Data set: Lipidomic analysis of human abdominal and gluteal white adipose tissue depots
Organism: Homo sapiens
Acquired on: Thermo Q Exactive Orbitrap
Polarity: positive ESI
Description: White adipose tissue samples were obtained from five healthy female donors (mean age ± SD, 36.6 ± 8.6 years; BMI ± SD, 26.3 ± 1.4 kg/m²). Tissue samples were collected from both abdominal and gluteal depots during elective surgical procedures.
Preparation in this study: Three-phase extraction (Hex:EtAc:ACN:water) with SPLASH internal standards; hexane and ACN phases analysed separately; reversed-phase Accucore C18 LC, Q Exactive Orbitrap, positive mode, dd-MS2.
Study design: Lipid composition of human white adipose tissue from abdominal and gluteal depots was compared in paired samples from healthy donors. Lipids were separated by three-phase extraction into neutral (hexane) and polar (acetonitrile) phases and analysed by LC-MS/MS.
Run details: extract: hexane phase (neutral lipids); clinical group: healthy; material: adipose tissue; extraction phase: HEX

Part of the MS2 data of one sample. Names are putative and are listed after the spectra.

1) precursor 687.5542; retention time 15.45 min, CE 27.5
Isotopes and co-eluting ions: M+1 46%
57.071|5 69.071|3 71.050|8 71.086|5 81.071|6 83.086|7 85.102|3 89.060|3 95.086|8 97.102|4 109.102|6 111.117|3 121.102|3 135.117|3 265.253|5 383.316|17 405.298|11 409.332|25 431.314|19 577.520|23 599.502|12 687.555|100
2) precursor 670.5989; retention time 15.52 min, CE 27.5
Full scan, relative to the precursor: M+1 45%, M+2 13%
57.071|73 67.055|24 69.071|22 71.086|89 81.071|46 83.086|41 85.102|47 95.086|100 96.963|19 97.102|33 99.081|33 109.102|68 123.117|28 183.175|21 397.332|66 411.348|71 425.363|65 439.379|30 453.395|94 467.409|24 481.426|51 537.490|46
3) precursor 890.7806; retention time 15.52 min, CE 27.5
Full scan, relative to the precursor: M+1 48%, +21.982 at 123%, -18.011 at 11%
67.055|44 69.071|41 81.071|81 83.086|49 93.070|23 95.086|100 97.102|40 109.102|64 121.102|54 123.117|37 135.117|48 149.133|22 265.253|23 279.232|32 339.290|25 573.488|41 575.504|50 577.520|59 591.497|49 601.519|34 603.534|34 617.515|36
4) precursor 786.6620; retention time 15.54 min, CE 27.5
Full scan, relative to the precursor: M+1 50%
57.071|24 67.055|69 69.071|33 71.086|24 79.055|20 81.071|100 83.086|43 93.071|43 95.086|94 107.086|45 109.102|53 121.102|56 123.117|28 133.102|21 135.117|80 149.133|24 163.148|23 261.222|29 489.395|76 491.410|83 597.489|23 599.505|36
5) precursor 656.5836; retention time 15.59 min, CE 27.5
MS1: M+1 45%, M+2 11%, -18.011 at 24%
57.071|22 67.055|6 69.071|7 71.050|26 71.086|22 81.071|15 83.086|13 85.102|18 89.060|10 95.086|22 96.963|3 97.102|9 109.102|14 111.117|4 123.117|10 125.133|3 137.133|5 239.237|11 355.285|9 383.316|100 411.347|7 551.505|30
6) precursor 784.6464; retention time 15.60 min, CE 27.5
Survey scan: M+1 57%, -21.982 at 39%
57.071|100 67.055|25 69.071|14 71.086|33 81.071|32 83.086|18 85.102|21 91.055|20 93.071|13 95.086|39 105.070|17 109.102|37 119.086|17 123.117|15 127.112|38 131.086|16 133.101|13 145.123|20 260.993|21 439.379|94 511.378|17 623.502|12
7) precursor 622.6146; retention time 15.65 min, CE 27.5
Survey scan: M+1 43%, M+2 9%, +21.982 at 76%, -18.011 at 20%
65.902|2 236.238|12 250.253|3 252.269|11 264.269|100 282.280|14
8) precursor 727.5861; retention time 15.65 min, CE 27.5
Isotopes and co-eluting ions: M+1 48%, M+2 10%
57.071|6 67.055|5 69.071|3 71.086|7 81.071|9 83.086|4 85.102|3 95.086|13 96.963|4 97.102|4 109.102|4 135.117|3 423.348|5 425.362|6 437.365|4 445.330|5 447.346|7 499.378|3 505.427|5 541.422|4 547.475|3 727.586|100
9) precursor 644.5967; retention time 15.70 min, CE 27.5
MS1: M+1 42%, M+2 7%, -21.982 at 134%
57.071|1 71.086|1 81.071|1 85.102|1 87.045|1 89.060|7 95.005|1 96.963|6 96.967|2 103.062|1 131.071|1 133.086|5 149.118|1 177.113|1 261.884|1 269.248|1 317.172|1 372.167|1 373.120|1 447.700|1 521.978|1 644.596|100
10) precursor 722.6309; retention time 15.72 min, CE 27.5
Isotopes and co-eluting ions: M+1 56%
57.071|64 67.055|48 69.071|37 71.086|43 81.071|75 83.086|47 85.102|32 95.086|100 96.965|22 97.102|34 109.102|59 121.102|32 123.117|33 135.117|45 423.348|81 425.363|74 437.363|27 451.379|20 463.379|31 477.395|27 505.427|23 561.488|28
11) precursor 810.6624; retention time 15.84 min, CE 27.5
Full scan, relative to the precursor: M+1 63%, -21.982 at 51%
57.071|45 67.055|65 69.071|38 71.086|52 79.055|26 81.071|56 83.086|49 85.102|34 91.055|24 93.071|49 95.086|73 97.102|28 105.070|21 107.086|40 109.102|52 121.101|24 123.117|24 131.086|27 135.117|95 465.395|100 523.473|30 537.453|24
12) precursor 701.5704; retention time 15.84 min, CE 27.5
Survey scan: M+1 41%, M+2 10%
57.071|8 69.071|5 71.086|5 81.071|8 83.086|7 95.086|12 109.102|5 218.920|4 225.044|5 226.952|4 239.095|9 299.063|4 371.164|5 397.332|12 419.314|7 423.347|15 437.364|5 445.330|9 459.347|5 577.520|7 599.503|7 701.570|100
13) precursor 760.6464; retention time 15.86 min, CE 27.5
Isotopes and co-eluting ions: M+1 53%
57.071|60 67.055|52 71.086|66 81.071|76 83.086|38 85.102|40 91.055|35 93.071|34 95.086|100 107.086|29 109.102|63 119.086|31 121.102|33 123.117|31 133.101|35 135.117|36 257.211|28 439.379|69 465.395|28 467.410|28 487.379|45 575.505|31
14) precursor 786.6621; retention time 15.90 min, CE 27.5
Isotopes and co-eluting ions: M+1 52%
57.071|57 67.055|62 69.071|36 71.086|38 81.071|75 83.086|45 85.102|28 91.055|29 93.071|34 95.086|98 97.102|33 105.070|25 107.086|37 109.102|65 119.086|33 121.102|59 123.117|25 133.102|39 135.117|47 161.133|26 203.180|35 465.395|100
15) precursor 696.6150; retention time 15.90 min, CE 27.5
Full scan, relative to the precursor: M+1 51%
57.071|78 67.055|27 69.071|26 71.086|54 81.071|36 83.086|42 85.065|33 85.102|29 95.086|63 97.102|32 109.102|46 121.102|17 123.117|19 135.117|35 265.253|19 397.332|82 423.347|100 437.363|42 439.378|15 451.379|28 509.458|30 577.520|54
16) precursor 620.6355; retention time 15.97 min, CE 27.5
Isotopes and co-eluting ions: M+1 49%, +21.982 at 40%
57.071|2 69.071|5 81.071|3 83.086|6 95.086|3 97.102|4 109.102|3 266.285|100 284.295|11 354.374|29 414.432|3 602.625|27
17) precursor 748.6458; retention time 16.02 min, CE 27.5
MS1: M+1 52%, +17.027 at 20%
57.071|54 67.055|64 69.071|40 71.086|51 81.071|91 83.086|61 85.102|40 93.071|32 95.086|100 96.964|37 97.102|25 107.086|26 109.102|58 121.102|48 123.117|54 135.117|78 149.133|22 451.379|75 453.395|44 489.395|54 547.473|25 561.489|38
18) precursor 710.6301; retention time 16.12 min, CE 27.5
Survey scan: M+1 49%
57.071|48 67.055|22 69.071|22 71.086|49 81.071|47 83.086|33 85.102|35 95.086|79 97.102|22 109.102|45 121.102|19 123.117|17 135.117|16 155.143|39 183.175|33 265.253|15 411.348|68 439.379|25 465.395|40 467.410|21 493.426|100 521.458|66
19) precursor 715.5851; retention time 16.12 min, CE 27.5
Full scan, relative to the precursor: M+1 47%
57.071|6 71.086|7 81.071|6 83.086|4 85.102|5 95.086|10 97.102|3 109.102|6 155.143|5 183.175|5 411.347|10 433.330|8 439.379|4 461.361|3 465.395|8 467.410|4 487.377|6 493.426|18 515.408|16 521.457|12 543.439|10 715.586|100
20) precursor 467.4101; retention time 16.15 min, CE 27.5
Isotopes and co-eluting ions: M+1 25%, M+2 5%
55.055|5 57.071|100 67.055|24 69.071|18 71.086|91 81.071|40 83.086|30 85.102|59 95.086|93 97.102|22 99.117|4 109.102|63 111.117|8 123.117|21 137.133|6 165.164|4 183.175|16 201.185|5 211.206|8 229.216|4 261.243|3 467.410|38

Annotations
1 (687.5542): Ion C41H76NaO6+, likely [M+Na]+ of C41H76O6; structure open. Likely class: Glycerolipids.
Peak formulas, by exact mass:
  57.071 = C4H9+
  69.071 = C5H9+
  71.050 = C4H7O+
  71.086 = C5H11+
  81.071 = C6H9+
  83.086 = C6H11+
  85.102 = C6H13+
  95.086 = C7H11+
  97.102 = C7H13+
  109.102 = C8H13+
  111.117 = C8H15+
  265.253 = C18H33O+
  405.298 = C23H42NaO4+
  431.314 = C25H44NaO4+
  599.502 = C37H68NaO4+
  687.555 = C41H76NaO6+ precursor
2 (670.5989): [M+NH4]+ of TG 37:0, C40H76O6 (rule-based lipid annotation). Only the total of carbons and double bonds is known.
Peak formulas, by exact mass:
  57.071 = C4H9+
  67.055 = C5H7+
  69.071 = C5H9+
  71.086 = C5H11+
  81.071 = C6H9+
  83.086 = C6H11+
  85.102 = C6H13+
  95.086 = C7H11+
  97.102 = C7H13+
  99.081 = C6H11O+
  109.102 = C8H13+
  183.175 = C12H23O+
  397.332 = C24H45O4+
  411.348 = C25H47O4+
  425.363 = C26H49O4+
  439.379 = C27H51O4+
  453.395 = C28H53O4+
  481.426 = C30H57O4+
  537.490 = C34H65O4+
3 (890.7806): Best ion formula, uncertain: C55H104NO7+.
Peak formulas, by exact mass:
  67.055 = C5H7+
  69.071 = C5H9+
  81.071 = C6H9+
  83.086 = C6H11+
  93.070 = C7H9+
  95.086 = C7H11+
  97.102 = C7H13+
  109.102 = C8H13+
  265.253 = C18H33O+
  279.232 = C18H31O2+
  339.290 = C21H39O3+
  573.488 = C37H65O4+
  575.504 = C37H67O4+
  577.520 = C37H69O4+
  617.515 = C39H69O5+
4 (786.6620): Lipid: TG 46:5 (C49H84O6, [M+NH4]+).
Peak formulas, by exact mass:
  57.071 = C4H9+
  67.055 = C5H7+
  69.071 = C5H9+
  71.086 = C5H11+
  79.055 = C6H7+
  81.071 = C6H9+
  83.086 = C6H11+
  93.071 = C7H9+
  95.086 = C7H11+
  107.086 = C8H11+
  109.102 = C8H13+
  133.102 = C10H13+
  163.148 = C12H19+
  261.222 = C18H29O+
  489.395 = C31H53O4+
  491.410 = C31H55O4+
  597.489 = C39H65O4+
  599.505 = C39H67O4+
5 (656.5836): Ion C39H78NO6+, likely [M+NH4]+ of C39H74O6; structure open. Likely class: Glycerolipids.
Peak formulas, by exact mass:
  57.071 = C4H9+
  67.055 = C5H7+
  69.071 = C5H9+
  71.050 = C4H7O+
  71.086 = C5H11+
  81.071 = C6H9+
  83.086 = C6H11+
  85.102 = C6H13+
  95.086 = C7H11+
  97.102 = C7H13+
  109.102 = C8H13+
  239.237 = C16H31O+
  383.316 = C23H43O4+
  411.347 = C25H47O4+
  551.505 = C35H67O4+
6 (784.6464): Ion C49H86NO6+, likely [M+NH4]+ of C49H82O6; structure open. Likely class: Glycerolipids.
Peak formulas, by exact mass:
  57.071 = C4H9+
  67.055 = C5H7+
  69.071 = C5H9+
  71.086 = C5H11+
  81.071 = C6H9+
  83.086 = C6H11+
  85.102 = C6H13+
  91.055 = C7H7+
  93.071 = C7H9+
  95.086 = C7H11+
  105.070 = C8H9+
  109.102 = C8H13+
  119.086 = C9H11+
  127.112 = C8H15O+
  131.086 = C10H11+
  133.101 = C10H13+
  145.123 = C8H17O2+
  439.379 = C27H51O4+
7 (622.6146): ceramide; Cer 18:1;O2/22:0; C40H79NO3; [M+H]+.
Peak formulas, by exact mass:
  236.238 = C16H30N+
  252.269 = C17H34N+
  264.269 = C18H34N+
  282.280 = C18H36NO+
8 (727.5861): Ion C44H80NaO6+, likely [M+Na]+ of C44H80O6; structure open. Likely class: Glycerolipids.
Peak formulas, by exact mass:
  57.071 = C4H9+
  67.055 = C5H7+
  69.071 = C5H9+
  71.086 = C5H11+
  81.071 = C6H9+
  83.086 = C6H11+
  85.102 = C6H13+
  95.086 = C7H11+
  97.102 = C7H13+
  109.102 = C8H13+
  423.348 = C26H47O4+
  425.362 = C24H50NaO4+
  437.365 = C27H49O4+
  445.330 = C26H46NaO4+
  447.346 = C26H48NaO4+
  499.378 = C30H52NaO4+
  505.427 = C32H57O4+
  547.475 = C35H63O4+
  727.586 = C44H80NaO6+ precursor
9 (644.5967): [M+Na]+ of Cer 40:1;O2, C40H79NO3. Another ion of the same compound would help confirm this.
Peak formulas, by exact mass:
  57.071 = C4H9+
  71.086 = C5H11+
  81.071 = C6H9+
  85.102 = C6H13+
  87.045 = C4H7O2+
  131.071 = C6H11O3+
  269.248 = C17H33O2+
  644.596 = C40H79NNaO3+ precursor
10 (722.6309): Lipid: TG 41:2 (C44H80O6, [M+NH4]+).
Peak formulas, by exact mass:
  57.071 = C4H9+
  67.055 = C5H7+
  69.071 = C5H9+
  71.086 = C5H11+
  81.071 = C6H9+
  83.086 = C6H11+
  85.102 = C6H13+
  95.086 = C7H11+
  97.102 = C7H13+
  109.102 = C8H13+
  423.348 = C26H47O4+
  425.363 = C26H49O4+
  437.363 = C27H49O4+
  463.379 = C29H51O4+
  477.395 = C30H53O4+
  505.427 = C32H57O4+
11 (810.6624): triacylglycerol; TG 48:7; C51H84O6; [M+NH4]+.
Peak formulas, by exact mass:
  57.071 = C4H9+
  67.055 = C5H7+
  69.071 = C5H9+
  71.086 = C5H11+
  79.055 = C6H7+
  81.071 = C6H9+
  83.086 = C6H11+
  85.102 = C6H13+
  91.055 = C7H7+
  93.071 = C7H9+
  95.086 = C7H11+
  97.102 = C7H13+
  105.070 = C8H9+
  107.086 = C8H11+
  109.102 = C8H13+
  131.086 = C10H11+
  465.395 = C29H53O4+
  523.473 = C33H63O4+
  537.453 = C33H61O5+
12 (701.5704): Best ion formula, uncertain: C42H78NaO6+.
Peak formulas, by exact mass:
  57.071 = C4H9+
  69.071 = C5H9+
  71.086 = C5H11+
  81.071 = C6H9+
  83.086 = C6H11+
  95.086 = C7H11+
  109.102 = C8H13+
  419.314 = C24H44NaO4+
  423.347 = C24H48NaO4+
  437.364 = C27H49O4+
  445.330 = C26H46NaO4+
  459.347 = C27H48NaO4+
  599.503 = C37H68NaO4+
  701.570 = C42H78NaO6+ precursor
13 (760.6464): Lipid: TG 44:4 (C47H82O6, [M+NH4]+).
Peak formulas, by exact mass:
  57.071 = C4H9+
  67.055 = C5H7+
  71.086 = C5H11+
  81.071 = C6H9+
  83.086 = C6H11+
  85.102 = C6H13+
  91.055 = C7H7+
  93.071 = C7H9+
  95.086 = C7H11+
  107.086 = C8H11+
  109.102 = C8H13+
  119.086 = C9H11+
  133.101 = C10H13+
  257.211 = C15H29O3+
  439.379 = C27H51O4+
  465.395 = C29H53O4+
  467.410 = C29H55O4+
  487.379 = C31H51O4+
  575.505 = C37H67O4+
14 (786.6621): [M+NH4]+ of TG 46:5, C49H84O6 (rule-based lipid annotation). Sum composition; the individual chains are not resolved.
Peak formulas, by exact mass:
  57.071 = C4H9+
  67.055 = C5H7+
  69.071 = C5H9+
  71.086 = C5H11+
  81.071 = C6H9+
  83.086 = C6H11+
  85.102 = C6H13+
  91.055 = C7H7+
  93.071 = C7H9+
  95.086 = C7H11+
  97.102 = C7H13+
  105.070 = C8H9+
  107.086 = C8H11+
  109.102 = C8H13+
  119.086 = C9H11+
  133.102 = C10H13+
  161.133 = C12H17+
  203.180 = C15H23+
  465.395 = C29H53O4+
15 (696.6150): Level 3: TG 39:1 | C42H78O6 | [M+NH4]+. Only the total of carbons and double bonds is known.
Peak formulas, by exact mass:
  57.071 = C4H9+
  67.055 = C5H7+
  69.071 = C5H9+
  71.086 = C5H11+
  81.071 = C6H9+
  83.086 = C6H11+
  85.065 = C5H9O+
  85.102 = C6H13+
  95.086 = C7H11+
  97.102 = C7H13+
  109.102 = C8H13+
  265.253 = C18H33O+
  397.332 = C24H45O4+
  423.347 = C26H47O4+
  437.363 = C27H49O4+
  451.379 = C28H51O4+
  509.458 = C32H61O4+
  577.520 = C37H69O4+
16 (620.6355): Ion formula C41H82NO2+; adduct and structure open. Likely class: Sphingolipids.
Peak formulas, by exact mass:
  69.071 = C5H9+
  83.086 = C6H11+
  97.102 = C7H13+
  266.285 = C18H36N+
  284.295 = C18H38NO+
  354.374 = C23H48NO+
  602.625 = C41H80NO+
Ranked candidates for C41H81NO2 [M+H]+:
  CCCCCCCCCCCCCC=CC(O)C(C)NC(=O)CCCCCCCCCCCCCCCCCCCCCC (in silico): 21%
  not listed: 79%
17 (748.6458): [M+NH4]+ of TG 43:3, C46H82O6 (rule-based lipid annotation).
Peak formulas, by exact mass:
  57.071 = C4H9+
  67.055 = C5H7+
  69.071 = C5H9+
  71.086 = C5H11+
  81.071 = C6H9+
  83.086 = C6H11+
  85.102 = C6H13+
  93.071 = C7H9+
  95.086 = C7H11+
  97.102 = C7H13+
  107.086 = C8H11+
  109.102 = C8H13+
  451.379 = C28H51O4+
  453.395 = C28H53O4+
  489.395 = C31H53O4+
  547.473 = C35H63O4+
  561.489 = C36H65O4+
18 (710.6301): Level 3: TG 40:1 | C43H80O6 | [M+NH4]+.
Peak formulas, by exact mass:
  57.071 = C4H9+
  67.055 = C5H7+
  69.071 = C5H9+
  71.086 = C5H11+
  81.071 = C6H9+
  83.086 = C6H11+
  85.102 = C6H13+
  95.086 = C7H11+
  97.102 = C7H13+
  109.102 = C8H13+
  155.143 = C10H19O+
  183.175 = C12H23O+
  265.253 = C18H33O+
  411.348 = C25H47O4+
  439.379 = C27H51O4+
  465.395 = C29H53O4+
  467.410 = C29H55O4+
  493.426 = C31H57O4+
  521.458 = C33H61O4+
19 (715.5851): Ion C43H80NaO6+, likely [M+Na]+ of C43H80O6; structure open. Likely class: Glycerolipids.
Peak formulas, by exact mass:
  57.071 = C4H9+
  71.086 = C5H11+
  81.071 = C6H9+
  83.086 = C6H11+
  85.102 = C6H13+
  95.086 = C7H11+
  97.102 = C7H13+
  109.102 = C8H13+
  155.143 = C10H19O+
  183.175 = C12H23O+
  433.330 = C25H46NaO4+
  439.379 = C25H52NaO4+
  461.361 = C27H50NaO4+
  487.377 = C29H52NaO4+
  515.408 = C31H56NaO4+
  543.439 = C33H60NaO4+
  715.586 = C43H80NaO6+ precursor
20 (467.4101): Best ion formula, uncertain: C29H55O4+.
Peak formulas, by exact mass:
  55.055 = C4H7+
  57.071 = C4H9+
  67.055 = C5H7+
  69.071 = C5H9+
  71.086 = C5H11+
  81.071 = C6H9+
  83.086 = C6H11+
  85.102 = C6H13+
  95.086 = C7H11+
  97.102 = C7H13+
  99.117 = C7H15+
  109.102 = C8H13+
  111.117 = C8H15+
  183.175 = C12H23O+
  201.185 = C12H25O2+
  211.206 = C14H27O+
  467.410 = C29H55O4+ precursor
